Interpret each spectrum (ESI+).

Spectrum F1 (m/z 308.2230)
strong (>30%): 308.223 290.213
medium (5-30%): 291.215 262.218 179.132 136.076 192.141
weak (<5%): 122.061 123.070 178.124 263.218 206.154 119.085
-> Ion C18H30NO3+, likely [M+H]+ of C18H29NO3; structure open. RT 4.8 min.
Annotated peaks: 308.223: precursor; 290.213: C18H28NO2+ (H2O lost); 262.218: C17H28NO+ (CH2O2 lost); 192.141: C12H18NO+; 136.076: C8H10NO+; 122.061: C7H8NO+

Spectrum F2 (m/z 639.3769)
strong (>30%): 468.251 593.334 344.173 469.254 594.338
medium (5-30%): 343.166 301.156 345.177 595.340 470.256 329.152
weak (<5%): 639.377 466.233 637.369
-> Ion C35H51N4O7+, likely [M+H]+ of C35H50N4O7; structure open. RT 4.8 min.
Annotated peaks: 639.377: precursor; 593.334: C33H45N4O6+ (C2H6O lost); 468.251: C26H34N3O5+; 466.233: C26H32N3O5+; 344.173: C16H26NO7+; 301.156: C17H21N2O3+

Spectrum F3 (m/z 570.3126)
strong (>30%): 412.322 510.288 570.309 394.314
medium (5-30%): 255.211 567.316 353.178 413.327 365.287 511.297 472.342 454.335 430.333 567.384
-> Ion C29H48NO8S+, likely [M+H]+ of C29H47NO8S; structure open. RT 5.0 min.
Annotated peaks: 570.309: precursor; 510.288: C27H44NO6S+ (C2H4O2 lost); 472.342: C29H46NO4+ (H2O4S lost); 454.335: C26H48NO3S+; 353.178: C19H29O4S+; 255.211: C19H27+

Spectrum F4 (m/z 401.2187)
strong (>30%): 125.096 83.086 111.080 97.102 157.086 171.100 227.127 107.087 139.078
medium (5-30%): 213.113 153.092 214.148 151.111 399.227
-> Composition C20H33O8+; not identified further. RT 5.2 min.
Annotated peaks: 227.127: C12H19O4+; 213.113: C11H17O4+; 157.086: C8H13O3+; 153.092: C9H13O2+; 151.111: C10H15O+; 125.096: C8H13O+; 111.080: C7H11O+; 107.087: C8H11+; 97.102: C7H13+; 83.086: C6H11+

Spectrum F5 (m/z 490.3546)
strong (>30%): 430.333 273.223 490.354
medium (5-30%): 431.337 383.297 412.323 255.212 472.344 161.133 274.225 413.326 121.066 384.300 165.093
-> Composition C29H48NO5+; not identified further. RT 5.2 min.
Annotated peaks: 490.354: precursor; 472.344: C29H46NO4+ (H2O lost); 430.333: C27H44NO3+ (C2H4O2 lost); 412.323: C27H42NO2+ (C2H6O3 lost); 383.297: C26H39O2+; 273.223: C19H29O+; 255.212: C19H27+; 165.093: C10H13O2+; 161.133: C12H17+; 121.066: C8H9O+

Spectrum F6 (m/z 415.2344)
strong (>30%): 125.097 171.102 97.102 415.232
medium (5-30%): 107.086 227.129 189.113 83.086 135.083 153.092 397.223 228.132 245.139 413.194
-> Composition C21H35O8+; not identified further. RT 5.4 min.
Annotated peaks: 415.232: precursor; 397.223: C21H33O7+ (H2O lost); 245.139: C12H21O5+; 227.129: C12H19O4+; 189.113: C9H17O4+; 171.102: C9H15O3+; 153.092: C9H13O2+; 135.083: C9H11O+; 125.097: C8H13O+; 107.086: C8H11+; 97.102: C7H13+; 83.086: C6H11+

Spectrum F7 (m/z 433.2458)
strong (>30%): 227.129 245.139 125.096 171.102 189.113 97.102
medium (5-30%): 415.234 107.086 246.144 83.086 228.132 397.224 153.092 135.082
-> Tentative composition C21H37O9+. RT 5.4 min.
Annotated peaks: 415.234: C21H35O8+ (H2O lost); 397.224: C21H33O7+ (2 H2O lost); 245.139: C12H21O5+; 227.129: C12H19O4+; 189.113: C9H17O4+; 171.102: C9H15O3+; 153.092: C9H13O2+; 135.082: C9H11O+; 125.096: C8H13O+; 107.086: C8H11+; 97.102: C7H13+; 83.086: C6H11+

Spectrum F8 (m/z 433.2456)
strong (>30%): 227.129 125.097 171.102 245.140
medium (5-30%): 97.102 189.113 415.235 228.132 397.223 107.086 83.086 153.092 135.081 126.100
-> Tentative composition C21H37O9+. RT 5.4 min.
Annotated peaks: 415.235: C21H35O8+ (H2O lost); 397.223: C21H33O7+ (2 H2O lost); 245.140: C12H21O5+; 227.129: C12H19O4+; 189.113: C9H17O4+; 171.102: C9H15O3+; 153.092: C9H13O2+; 135.081: C9H11O+; 125.097: C8H13O+; 107.086: C8H11+; 97.102: C7H13+; 83.086: C6H11+

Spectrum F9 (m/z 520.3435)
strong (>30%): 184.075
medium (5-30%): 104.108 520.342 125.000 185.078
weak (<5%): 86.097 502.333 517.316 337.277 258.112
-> [M+H]+ of LPC 18:2, C26H50NO7P (rule-based lipid annotation). RT 6.8 min.
Annotated peaks: 520.342: precursor; 502.333: C26H49NO6P+ (H2O lost); 125.000: C2H6O4P+; 104.108: C5H14NO+; 86.097: C5H12N+

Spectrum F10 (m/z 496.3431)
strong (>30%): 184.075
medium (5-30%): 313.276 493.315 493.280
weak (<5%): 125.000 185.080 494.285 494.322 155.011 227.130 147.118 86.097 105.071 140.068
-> Composition C24H51NO7P+; not identified further. RT 6.9 min.
Annotated peaks: 313.276: C19H37O3+; 125.000: C2H6O4P+

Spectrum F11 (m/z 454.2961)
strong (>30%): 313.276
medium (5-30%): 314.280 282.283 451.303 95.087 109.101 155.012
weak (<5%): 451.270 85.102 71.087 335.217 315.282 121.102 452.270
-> Level 3: LPE 16:0 | C21H44NO7P | [M+H]+. RT 7.0 min.
Annotated peaks: 313.276: C19H37O3+; 282.283: C18H36NO+; 109.101: C8H13+; 95.087: C7H11+; 85.102: C6H13+

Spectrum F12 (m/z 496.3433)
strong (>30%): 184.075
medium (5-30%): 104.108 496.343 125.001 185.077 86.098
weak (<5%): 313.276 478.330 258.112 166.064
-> LPC 16:0, C24H50NO7P, [M+H]+; lysophosphatidylcholine by its class-specific fragments. The spectrum gives chain length, not branching or attachment site. RT 7.0 min.
Annotated peaks: 496.343: precursor; 313.276: C19H37O3+; 125.001: C2H6O4P+; 104.108: C5H14NO+; 86.098: C5H12N+

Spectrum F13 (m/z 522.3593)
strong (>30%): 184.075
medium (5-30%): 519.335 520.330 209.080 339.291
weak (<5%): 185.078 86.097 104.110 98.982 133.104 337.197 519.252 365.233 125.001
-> Composition C26H53NO7P+; not identified further. Likely class: Glycerophospholipids. RT 7.1 min.
Annotated peaks: 339.291: C21H39O3+; 209.080: C11H13O4+; 133.104: C10H13+; 86.097: C5H12N+

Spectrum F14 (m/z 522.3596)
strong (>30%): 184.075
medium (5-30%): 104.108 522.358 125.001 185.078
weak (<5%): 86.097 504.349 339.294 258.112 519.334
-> Fragments are those of a lysophosphatidylcholine. Mass fits LPC 18:1, C26H52NO7P, as [M+H]+. Double-bond position and branching are not determined. RT 7.2 min.
Annotated peaks: 522.358: precursor; 125.001: C2H6O4P+; 104.108: C5H14NO+; 86.097: C5H12N+

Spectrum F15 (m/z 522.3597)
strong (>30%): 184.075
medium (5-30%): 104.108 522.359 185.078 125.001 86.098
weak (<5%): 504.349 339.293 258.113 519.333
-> Fragments are those of a lysophosphatidylcholine. Mass fits LPC 18:1, C26H52NO7P, as [M+H]+. The chain is known only by its carbons and double bonds. RT 7.2 min.
Annotated peaks: 522.359: precursor; 504.349: C26H51NO6P+ (H2O lost); 125.001: C2H6O4P+; 104.108: C5H14NO+; 86.098: C5H12N+

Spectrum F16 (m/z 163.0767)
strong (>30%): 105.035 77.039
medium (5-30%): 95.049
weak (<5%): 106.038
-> Composition C10H11O2+; not identified further. RT 7.3 min.
Candidates, with the chance of each: Allyl benzoate, C=CCOC(=O)c1ccccc1 as [M+H]+: 28%; Benzoylacetone, CC(=O)CC(=O)c1ccccc1 as [M+H]+: 11%; 3-hydroxypropyl benzoate, O=C(OCCCO)c1ccccc1 as [M+H-H2O]+: 6%; other: 55%
Annotated peaks: 105.035: C7H5O+ (C3H6O lost); 95.049: C6H7O+ (C4H4O lost); 77.039: C6H5+ (C4H6O2 lost)

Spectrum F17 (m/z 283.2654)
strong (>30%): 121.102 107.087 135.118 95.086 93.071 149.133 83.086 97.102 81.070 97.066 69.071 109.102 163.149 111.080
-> Composition C18H35O2+; not identified further. RT 7.7 min.
Annotated peaks: 149.133: C11H17+; 135.118: C10H15+; 121.102: C9H13+; 111.080: C7H11O+; 109.102: C8H13+; 107.087: C8H11+; 97.102: C7H13+; 97.066: C6H9O+; 95.086: C7H11+; 93.071: C7H9+; 83.086: C6H11+; 81.070: C6H9+; 69.071: C5H9+

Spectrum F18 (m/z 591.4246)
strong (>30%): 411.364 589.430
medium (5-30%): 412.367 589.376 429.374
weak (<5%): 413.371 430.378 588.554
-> Ion C35H59O7+, likely [M+H]+ of C35H58O7; structure open. RT 8.5 min.
Candidates for C35H58O7 [M+H]+, with the chance of each: CCC(CCC(C)C1CCC2C3C(=O)C=C4CC(OC5OC(CO)C(O)C(O)C5O)CCC4(C)C3CCC12C)C(C)C: 47%; other: 53%
Annotated peaks: 429.374: C29H49O2+; 411.364: C29H47O+

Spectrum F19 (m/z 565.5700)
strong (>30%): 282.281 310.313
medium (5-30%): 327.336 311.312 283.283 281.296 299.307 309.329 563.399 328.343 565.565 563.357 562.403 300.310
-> Ion C36H73N2O2+, likely [M+H]+ of C36H72N2O2; structure open. RT 9.2 min.
Candidates for C36H72N2O2 [M+H]+, with the chance of each: N-[2-(hexadecanoylamino)ethyl]octadecanamide, CCCCCCCCCCCCCCCCCC(=O)NCCNC(=O)CCCCCCCCCCCCCCC: 58%; other: 42%
Annotated peaks: 565.565: precursor; 327.336: C20H43N2O+; 310.313: C20H40NO+; 309.329: C20H41N2+; 299.307: C18H39N2O+; 282.281: C18H36NO+; 281.296: C18H37N2+

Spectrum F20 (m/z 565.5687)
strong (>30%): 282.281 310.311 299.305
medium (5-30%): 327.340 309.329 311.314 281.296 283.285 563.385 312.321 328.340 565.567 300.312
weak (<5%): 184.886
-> Ion C36H73N2O2+, likely [M+H]+ of C36H72N2O2; structure open. Likely class: Fatty Acyls. RT 9.7 min.
Candidates for C36H72N2O2 [M+H]+, with the chance of each: N-[2-(hexadecanoylamino)ethyl]octadecanamide, CCCCCCCCCCCCCCCCCC(=O)NCCNC(=O)CCCCCCCCCCCCCCC: 58%; other: 42%
Annotated peaks: 565.567: precursor; 327.340: C20H43N2O+; 310.311: C20H40NO+; 309.329: C20H41N2+; 299.305: C18H39N2O+; 282.281: C18H36NO+; 281.296: C18H37N2+

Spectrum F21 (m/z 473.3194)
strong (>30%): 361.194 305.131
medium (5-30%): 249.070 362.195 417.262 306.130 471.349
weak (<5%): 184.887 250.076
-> Ion C29H46O3P+, likely [M+H]+ of C29H45O3P; structure open. RT 9.9 min.
Candidates for C29H45O3P [M+H]+, with the chance of each: CC(C)(C)c1ccc(OP(C)(=O)Oc2ccc(C(C)(C)C)cc2C(C)(C)C)c(C(C)(C)C)c1: 25%; bis(2,4-ditert-butylphenyl) methyl phosphite, COP(Oc1ccc(C(C)(C)C)cc1C(C)(C)C)Oc1ccc(C(C)(C)C)cc1C(C)(C)C: 14%; Cc1cc(C(C)(C)C)c(OP(O)Oc2ccc(C(C)(C)C)cc2C(C)(C)C)c(C(C)(C)C)c1: 11%; other: 50%
Annotated peaks: 417.262: C25H38O3P+ (C4H8 lost); 361.194: C21H30O3P+; 305.131: C17H22O3P+

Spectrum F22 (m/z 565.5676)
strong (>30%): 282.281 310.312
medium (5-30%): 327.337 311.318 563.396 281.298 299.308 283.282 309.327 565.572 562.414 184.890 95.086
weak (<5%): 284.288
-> Ion C36H73N2O2+, likely [M+H]+ of C36H72N2O2; structure open. RT 9.9 min.
Candidates for C36H72N2O2 [M+H]+, with the chance of each: N-[2-(hexadecanoylamino)ethyl]octadecanamide, CCCCCCCCCCCCCCCCCC(=O)NCCNC(=O)CCCCCCCCCCCCCCC: 58%; other: 42%
Annotated peaks: 565.572: precursor; 327.337: C20H43N2O+; 310.312: C20H40NO+; 309.327: C20H41N2+; 299.308: C18H39N2O+; 282.281: C18H36NO+; 281.298: C18H37N2+; 95.086: C7H11+

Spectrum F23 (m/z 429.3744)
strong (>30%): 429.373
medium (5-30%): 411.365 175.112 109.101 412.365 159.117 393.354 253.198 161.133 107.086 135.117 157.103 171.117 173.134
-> Ion C29H49O2+, likely [M+H]+ of C29H48O2; structure open. RT 10.0 min.
Candidates for C29H48O2 [M+H]+, with the chance of each: CCC(CCC(C)C1CCC2C3C(=O)C=C4CC(O)CCC4(C)C3CCC12C)C(C)C: 17%; CCC(CCC(C)C1CCC2C3C(C=O)=C4CC(O)CCC4(C)C3CCC12C)C(C)C: 5%; Stigmastane-3,6-dione, CCC(CCC(C)C1CCC2C3CC(=O)C4CC(=O)CCC4(C)C3CCC12C)C(C)C: 4%; other: 74%
Annotated peaks: 429.373: precursor; 411.365: C29H47O+ (H2O lost); 393.354: C29H45+ (2 H2O lost); 175.112: C12H15O+; 173.134: C13H17+; 171.117: C13H15+; 161.133: C12H17+; 159.117: C12H15+; 157.103: C12H13+; 135.117: C10H15+; 109.101: C8H13+; 107.086: C8H11+

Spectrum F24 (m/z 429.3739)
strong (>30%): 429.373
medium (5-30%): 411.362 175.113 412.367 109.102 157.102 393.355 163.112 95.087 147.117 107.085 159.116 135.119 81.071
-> Ion C29H49O2+, likely [M+H]+ of C29H48O2; structure open. RT 10.0 min.
Candidates for C29H48O2 [M+H]+, with the chance of each: CCC(CCC(C)C1CCC2C3C(=O)C=C4CC(O)CCC4(C)C3CCC12C)C(C)C: 12%; CCC(CCC(C)C1CCC2C3C(C=O)=C4CC(O)CCC4(C)C3CCC12C)C(C)C: 8%; Stigmastane-3,6-dione, CCC(CCC(C)C1CCC2C3CC(=O)C4CC(=O)CCC4(C)C3CCC12C)C(C)C: 4%; other: 76%
Annotated peaks: 429.373: precursor; 411.362: C29H47O+ (H2O lost); 393.355: C29H45+ (2 H2O lost); 175.113: C12H15O+; 163.112: C11H15O+; 159.116: C12H15+; 157.102: C12H13+; 147.117: C11H15+; 135.119: C10H15+; 109.102: C8H13+; 107.085: C8H11+; 95.087: C7H11+; 81.071: C6H9+

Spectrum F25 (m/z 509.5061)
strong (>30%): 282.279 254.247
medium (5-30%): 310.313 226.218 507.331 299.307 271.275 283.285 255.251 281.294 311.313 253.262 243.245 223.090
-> Ion C32H65N2O2+, likely [M+H]+ of C32H64N2O2; structure open. RT 11.2 min.
Candidates for C32H64N2O2 [M+H]+, with the chance of each: N-[2-(tetradecanoylamino)ethyl]hexadecanamide, CCCCCCCCCCCCCCCC(=O)NCCNC(=O)CCCCCCCCCCCCC: 50%; other: 50%
Annotated peaks: 310.313: C20H40NO+; 299.307: C18H39N2O+; 282.279: C18H36NO+; 281.294: C18H37N2+; 271.275: C16H35N2O+; 254.247: C16H32NO+; 253.262: C16H33N2+; 243.245: C14H31N2O+; 226.218: C14H28NO+

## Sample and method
Organism or sample type: Homo sapiens
Instrument: maXis
Preparation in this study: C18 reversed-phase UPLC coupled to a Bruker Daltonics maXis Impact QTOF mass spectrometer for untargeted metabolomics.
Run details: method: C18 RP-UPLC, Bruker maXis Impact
Study: ONR Fecal match - ONR Plasma match
